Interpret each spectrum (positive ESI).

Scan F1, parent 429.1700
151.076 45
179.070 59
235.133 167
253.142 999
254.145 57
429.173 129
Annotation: Unassigned. RT = 2.8 min

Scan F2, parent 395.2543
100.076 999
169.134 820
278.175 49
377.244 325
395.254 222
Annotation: Ion formula probably C21H35N2O5+. (p = 0.73). RT = 2.8 min.
Annotated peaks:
395.254 = C21H35N2O5+ (precursor)
377.244 = C21H33N2O4+
278.175 = C16H24NO3+
169.134 = C9H17N2O+
100.076 = C5H10NO+

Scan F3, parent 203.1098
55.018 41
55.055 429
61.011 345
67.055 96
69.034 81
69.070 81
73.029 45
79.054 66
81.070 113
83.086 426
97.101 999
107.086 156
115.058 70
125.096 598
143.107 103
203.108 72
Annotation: Ion formula C10H19O2S+; adduct and structure open. (p = 0.98). RT = 2.8 min.
Annotated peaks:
203.108 = C10H19O2S+ (precursor)
143.107 = C8H15O2+
125.096 = C8H13O+
115.058 = C6H11S+
107.086 = C8H11+
97.101 = C7H13+
83.086 = C6H11+
81.070 = C6H9+
79.054 = C6H7+
73.029 = C3H5O2+
69.070 = C5H9+
69.034 = C4H5O+
67.055 = C5H7+
61.011 = C2H5S+
55.055 = C4H7+
55.018 = C3H3O+

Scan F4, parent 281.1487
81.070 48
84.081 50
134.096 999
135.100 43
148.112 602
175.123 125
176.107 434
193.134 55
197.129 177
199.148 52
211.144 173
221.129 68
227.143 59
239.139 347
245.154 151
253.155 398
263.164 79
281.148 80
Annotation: Ion formula C14H21N2O4+; adduct and structure open. (p = 0.98). RT = 2.8 min.
Ranked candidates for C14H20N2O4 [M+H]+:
14% CC(=O)NC(CCCCn1c(C)ccc1C=O)C(=O)O (in silico)
9% CC(=O)NC1C=CC(CCC(NC(C)=O)C(=O)O)C=C1
4% CC(=O)NC(CCCCn1cccc1C(C)=O)C(=O)O (in silico)
73% none of these
Annotated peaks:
281.148 = C14H21N2O4+ (precursor)
253.155 = C13H21N2O3+
239.139 = C12H19N2O3+
221.129 = C12H17N2O2+
211.144 = C11H19N2O2+
197.129 = C10H17N2O2+
193.134 = C11H17N2O+
176.107 = C11H14NO+
175.123 = C11H15N2+
148.112 = C10H14N+
134.096 = C9H12N+
84.081 = C5H10N+
81.070 = C6H9+

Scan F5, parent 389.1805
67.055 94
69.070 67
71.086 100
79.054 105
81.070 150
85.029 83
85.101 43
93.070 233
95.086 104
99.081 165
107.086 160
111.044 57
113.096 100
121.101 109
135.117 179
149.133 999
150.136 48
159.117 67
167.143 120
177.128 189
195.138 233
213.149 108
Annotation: Ion formula C18H29O9+; adduct and structure open. (p = 0.99). RT = 2.8 min.
Annotated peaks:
213.149 = C12H21O3+
195.138 = C12H19O2+
177.128 = C12H17O+
167.143 = C11H19O+
159.117 = C12H15+
149.133 = C11H17+
135.117 = C10H15+
121.101 = C9H13+
113.096 = C7H13O+
111.044 = C6H7O2+
107.086 = C8H11+
99.081 = C6H11O+
95.086 = C7H11+
93.070 = C7H9+
85.101 = C6H13+
85.029 = C4H5O2+
81.070 = C6H9+
79.054 = C6H7+
71.086 = C5H11+
69.070 = C5H9+
67.055 = C5H7+

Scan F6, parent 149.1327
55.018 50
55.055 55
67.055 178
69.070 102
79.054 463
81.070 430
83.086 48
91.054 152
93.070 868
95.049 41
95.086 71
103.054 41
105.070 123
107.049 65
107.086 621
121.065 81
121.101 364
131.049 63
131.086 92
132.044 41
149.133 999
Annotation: Ion formula C11H17+; adduct and structure open. (p = 1.00). RT = 2.8 min.
Annotated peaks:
149.133 = C11H17+ (precursor)
121.101 = C9H13+
107.086 = C8H11+
105.070 = C8H9+
95.086 = C7H11+
93.070 = C7H9+
91.054 = C7H7+
83.086 = C6H11+
81.070 = C6H9+
79.054 = C6H7+
69.070 = C5H9+
67.055 = C5H7+
55.055 = C4H7+

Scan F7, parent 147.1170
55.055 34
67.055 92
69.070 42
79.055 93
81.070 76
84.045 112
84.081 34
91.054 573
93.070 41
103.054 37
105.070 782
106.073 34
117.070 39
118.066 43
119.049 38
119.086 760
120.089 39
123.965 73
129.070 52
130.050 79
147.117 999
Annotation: Ion formula C11H15+; adduct and structure open. May be an in-source fragment. (p = 1.00). RT = 2.8 min.
Annotated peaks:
147.117 = C11H15+ (precursor)
119.086 = C9H11+
117.070 = C9H9+
105.070 = C8H9+
103.054 = C8H7+
93.070 = C7H9+
91.054 = C7H7+
81.070 = C6H9+
79.055 = C6H7+
69.070 = C5H9+
67.055 = C5H7+
55.055 = C4H7+

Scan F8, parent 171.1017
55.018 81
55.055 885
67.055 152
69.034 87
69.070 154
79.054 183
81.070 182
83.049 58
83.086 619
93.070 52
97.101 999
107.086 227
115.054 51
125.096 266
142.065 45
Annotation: Ion formula C9H15O3+; adduct and structure open. (p = 1.00). RT = 2.8 min.
Annotated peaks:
125.096 = C8H13O+
107.086 = C8H11+
97.101 = C7H13+
93.070 = C7H9+
83.086 = C6H11+
83.049 = C5H7O+
81.070 = C6H9+
79.054 = C6H7+
69.070 = C5H9+
69.034 = C4H5O+
67.055 = C5H7+
55.055 = C4H7+
55.018 = C3H3O+

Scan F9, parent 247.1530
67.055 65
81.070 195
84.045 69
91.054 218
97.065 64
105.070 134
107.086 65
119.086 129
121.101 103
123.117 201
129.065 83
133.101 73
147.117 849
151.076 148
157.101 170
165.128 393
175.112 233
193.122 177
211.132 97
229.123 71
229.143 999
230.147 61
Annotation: C12H23O5+; most likely C12H22O5 as [M+H]+. No structure assigned. (p = 0.98). RT = 2.8 min.
Ranked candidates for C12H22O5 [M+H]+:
30% 3-hydroxydodecanedioic acid, O=C(O)CCCCCCCCC(O)CC(=O)O
8% 6-hydroxydodecanedioic acid, O=C(O)CCCCCC(O)CCCCC(=O)O
5% 5-hydroxydodecanedioic acid, O=C(O)CCCCCCC(O)CCCC(=O)O
57% none of these
Annotated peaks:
229.143 = C12H21O4+
211.132 = C12H19O3+
193.122 = C12H17O2+
175.112 = C12H15O+
165.128 = C11H17O+
157.101 = C12H13+
151.076 = C9H11O2+
147.117 = C11H15+
133.101 = C10H13+
123.117 = C9H15+
121.101 = C9H13+
119.086 = C9H11+
107.086 = C8H11+
105.070 = C8H9+
97.065 = C6H9O+
91.054 = C7H7+
81.070 = C6H9+
67.055 = C5H7+

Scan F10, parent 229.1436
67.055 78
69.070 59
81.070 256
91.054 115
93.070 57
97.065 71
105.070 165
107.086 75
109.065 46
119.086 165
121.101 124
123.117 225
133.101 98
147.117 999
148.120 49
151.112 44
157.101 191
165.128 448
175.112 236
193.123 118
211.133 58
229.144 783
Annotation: FA 12:2;O2, C12H20O4, [M+H]+ (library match). Only the carbons, unsaturation and extra oxygens of the chain are known. May be an in-source fragment of F9. RT = 2.8 min.
Annotated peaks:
229.144 = C12H21O4+ (precursor)
193.123 = C12H17O2+
175.112 = C12H15O+
165.128 = C11H17O+
157.101 = C12H13+
147.117 = C11H15+
133.101 = C10H13+
123.117 = C9H15+
121.101 = C9H13+
119.086 = C9H11+
109.065 = C7H9O+
107.086 = C8H11+
105.070 = C8H9+
97.065 = C6H9O+
93.070 = C7H9+
91.054 = C7H7+
81.070 = C6H9+
69.070 = C5H9+
67.055 = C5H7+

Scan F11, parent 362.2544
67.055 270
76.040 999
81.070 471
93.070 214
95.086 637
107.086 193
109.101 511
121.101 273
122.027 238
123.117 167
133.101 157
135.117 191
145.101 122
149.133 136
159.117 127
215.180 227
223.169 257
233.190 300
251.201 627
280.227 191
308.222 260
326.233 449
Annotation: C18H36NO6+; most likely C18H35NO6 as [M+H]+. No structure assigned. (p = 0.97). RT = 2.8 min.
Ranked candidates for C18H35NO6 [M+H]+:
16% O=C(O)CNC(=O)CCCCCCCC(O)C(O)CCCCCCO (in silico)
84% none of these
Annotated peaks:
326.233 = C18H32NO4+
308.222 = C18H30NO3+
280.227 = C17H30NO2+
251.201 = C16H27O2+
233.190 = C16H25O+
215.180 = C16H23+
159.117 = C12H15+
149.133 = C11H17+
145.101 = C11H13+
135.117 = C10H15+
133.101 = C10H13+
123.117 = C9H15+
121.101 = C9H13+
109.101 = C8H13+
107.086 = C8H11+
95.086 = C7H11+
93.070 = C7H9+
81.070 = C6H9+
76.040 = C2H6NO2+
67.055 = C5H7+

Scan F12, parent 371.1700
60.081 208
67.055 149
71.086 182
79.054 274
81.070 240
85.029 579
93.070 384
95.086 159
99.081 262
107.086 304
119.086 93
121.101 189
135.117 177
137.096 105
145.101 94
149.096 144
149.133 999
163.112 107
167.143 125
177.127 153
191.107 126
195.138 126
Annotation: Ion formula C18H27O8+; adduct and structure open. Another ion of the same compound would help confirm this. (p = 0.95). RT = 2.8 min.
Annotated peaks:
195.138 = C12H19O2+
191.107 = C12H15O2+
177.127 = C12H17O+
167.143 = C11H19O+
163.112 = C11H15O+
149.133 = C11H17+
149.096 = C10H13O+
145.101 = C11H13+
137.096 = C9H13O+
135.117 = C10H15+
121.101 = C9H13+
119.086 = C9H11+
107.086 = C8H11+
99.081 = C6H11O+
95.086 = C7H11+
93.070 = C7H9+
85.029 = C4H5O2+
81.070 = C6H9+
79.054 = C6H7+
71.086 = C5H11+
67.055 = C5H7+

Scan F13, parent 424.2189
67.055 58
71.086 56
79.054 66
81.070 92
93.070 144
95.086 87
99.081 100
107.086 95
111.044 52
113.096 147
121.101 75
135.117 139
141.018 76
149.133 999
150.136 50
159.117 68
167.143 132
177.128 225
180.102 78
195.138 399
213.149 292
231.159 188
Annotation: C18H34NO10+; most likely C18H30O10 as [M+NH4]+. No structure assigned. (p = 1.00). RT = 2.8 min.
Annotated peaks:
231.159 = C12H23O4+
213.149 = C12H21O3+
195.138 = C12H19O2+
180.102 = C10H14NO2+
177.128 = C12H17O+
167.143 = C11H19O+
159.117 = C12H15+
149.133 = C11H17+
141.018 = C6H5O4+
135.117 = C10H15+
121.101 = C9H13+
113.096 = C7H13O+
111.044 = C6H7O2+
107.086 = C8H11+
99.081 = C6H11O+
95.086 = C7H11+
93.070 = C7H9+
81.070 = C6H9+
79.054 = C6H7+
71.086 = C5H11+
67.055 = C5H7+

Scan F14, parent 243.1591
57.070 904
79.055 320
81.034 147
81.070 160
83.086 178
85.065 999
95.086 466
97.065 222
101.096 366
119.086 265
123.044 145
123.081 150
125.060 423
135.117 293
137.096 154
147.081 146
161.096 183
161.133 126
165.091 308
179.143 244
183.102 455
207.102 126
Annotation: C13H23O4+; most likely C13H22O4 as [M+H]+. No structure assigned. (p = 0.85). RT = 2.8 min.
Annotated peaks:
183.102 = C10H15O3+
179.143 = C12H19O+
165.091 = C10H13O2+
161.133 = C12H17+
161.096 = C11H13O+
147.081 = C10H11O+
137.096 = C9H13O+
135.117 = C10H15+
125.060 = C7H9O2+
123.081 = C8H11O+
123.044 = C7H7O2+
119.086 = C9H11+
101.096 = C6H13O+
97.065 = C6H9O+
95.086 = C7H11+
85.065 = C5H9O+
83.086 = C6H11+
81.070 = C6H9+
81.034 = C5H5O+
79.055 = C6H7+
57.070 = C4H9+

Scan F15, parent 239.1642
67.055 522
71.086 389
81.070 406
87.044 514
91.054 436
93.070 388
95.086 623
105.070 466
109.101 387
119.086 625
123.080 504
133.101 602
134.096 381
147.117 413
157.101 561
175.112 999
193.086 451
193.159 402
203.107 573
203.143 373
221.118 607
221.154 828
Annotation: Ion formula C14H23O3+; adduct and structure open. (p = 1.00). RT = 2.8 min.
Annotated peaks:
221.154 = C14H21O2+
203.143 = C14H19O+
193.159 = C13H21O+
175.112 = C12H15O+
157.101 = C12H13+
147.117 = C11H15+
133.101 = C10H13+
123.080 = C8H11O+
119.086 = C9H11+
109.101 = C8H13+
105.070 = C8H9+
95.086 = C7H11+
93.070 = C7H9+
91.054 = C7H7+
87.044 = C4H7O2+
81.070 = C6H9+
71.086 = C5H11+
67.055 = C5H7+

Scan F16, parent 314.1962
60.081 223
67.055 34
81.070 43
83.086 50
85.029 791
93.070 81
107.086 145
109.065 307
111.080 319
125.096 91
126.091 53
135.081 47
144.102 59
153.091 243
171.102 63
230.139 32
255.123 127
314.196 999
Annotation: Fragments are those of a acylcarnitine. Mass fits CAR 9:2;O, C16H27NO5, as [M+H]+. RT = 2.8 min.
Annotated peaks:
314.196 = C16H28NO5+ (precursor)
255.123 = C13H19O5+
230.139 = C11H20NO4+
171.102 = C9H15O3+
153.091 = C9H13O2+
144.102 = C7H14NO2+
135.081 = C9H11O+
126.091 = C7H12NO+
125.096 = C8H13O+
111.080 = C7H11O+
109.065 = C7H9O+
107.086 = C8H11+
93.070 = C7H9+
85.029 = C4H5O2+
83.086 = C6H11+
81.070 = C6H9+
67.055 = C5H7+
60.081 = C3H10N+

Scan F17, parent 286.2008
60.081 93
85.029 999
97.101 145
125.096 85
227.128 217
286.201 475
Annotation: Ion formula C15H28NO4+; adduct and structure open. (p = 1.00). RT = 2.8 min.
Annotated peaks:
286.201 = C15H28NO4+ (precursor)
227.128 = C12H19O4+
125.096 = C8H13O+
97.101 = C7H13+
85.029 = C4H5O2+
60.081 = C3H10N+

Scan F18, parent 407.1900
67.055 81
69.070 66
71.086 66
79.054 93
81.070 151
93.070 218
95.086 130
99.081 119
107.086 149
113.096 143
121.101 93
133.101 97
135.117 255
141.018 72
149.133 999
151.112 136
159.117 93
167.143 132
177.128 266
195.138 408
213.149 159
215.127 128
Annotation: C18H31O10+; most likely C18H30O10 as [M+H]+. No structure assigned. (p = 0.96). RT = 2.8 min.
Annotated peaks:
213.149 = C12H21O3+
195.138 = C12H19O2+
177.128 = C12H17O+
167.143 = C11H19O+
159.117 = C12H15+
151.112 = C10H15O+
149.133 = C11H17+
141.018 = C6H5O4+
135.117 = C10H15+
133.101 = C10H13+
121.101 = C9H13+
113.096 = C7H13O+
107.086 = C8H11+
99.081 = C6H11O+
95.086 = C7H11+
93.070 = C7H9+
81.070 = C6H9+
79.054 = C6H7+
71.086 = C5H11+
69.070 = C5H9+
67.055 = C5H7+

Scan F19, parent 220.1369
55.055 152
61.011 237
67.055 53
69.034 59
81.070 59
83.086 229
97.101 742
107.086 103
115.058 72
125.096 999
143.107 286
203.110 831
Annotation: Ion formula C10H22NO2S+; adduct and structure open. (p = 0.96). RT = 2.8 min.
Annotated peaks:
203.110 = C10H19O2S+
143.107 = C8H15O2+
125.096 = C8H13O+
115.058 = C6H11S+
107.086 = C8H11+
97.101 = C7H13+
83.086 = C6H11+
81.070 = C6H9+
69.034 = C4H5O+
67.055 = C5H7+
61.011 = C2H5S+
55.055 = C4H7+

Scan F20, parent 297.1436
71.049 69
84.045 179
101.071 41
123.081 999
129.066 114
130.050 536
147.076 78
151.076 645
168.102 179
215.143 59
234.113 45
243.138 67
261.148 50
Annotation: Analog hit: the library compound | CC=CC=CC(=O)NC(CCC(N)=O)C(=O)O | [M+H]+ | delta +56.0262 | +C3H4O. Ion C14H21N2O5+, neutral C14H20N2O5. The link is tentative. RT = 2.8 min.
Annotated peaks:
168.102 = C9H14NO2+
151.076 = C9H11O2+
147.076 = C5H11N2O3+
130.050 = C5H8NO3+
129.066 = C5H9N2O2+
123.081 = C8H11O+
101.071 = C4H9N2O+
84.045 = C4H6NO+
71.049 = C4H7O+

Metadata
Organism: Homo sapiens
Mass spectrometer: Q Exactive
This injection: clinical group: healthy; extract: methanol; method: C18 positive ESI, Q Exactive; material: urine
Dataset: Amerindians UrbanizationGradient
MassIVE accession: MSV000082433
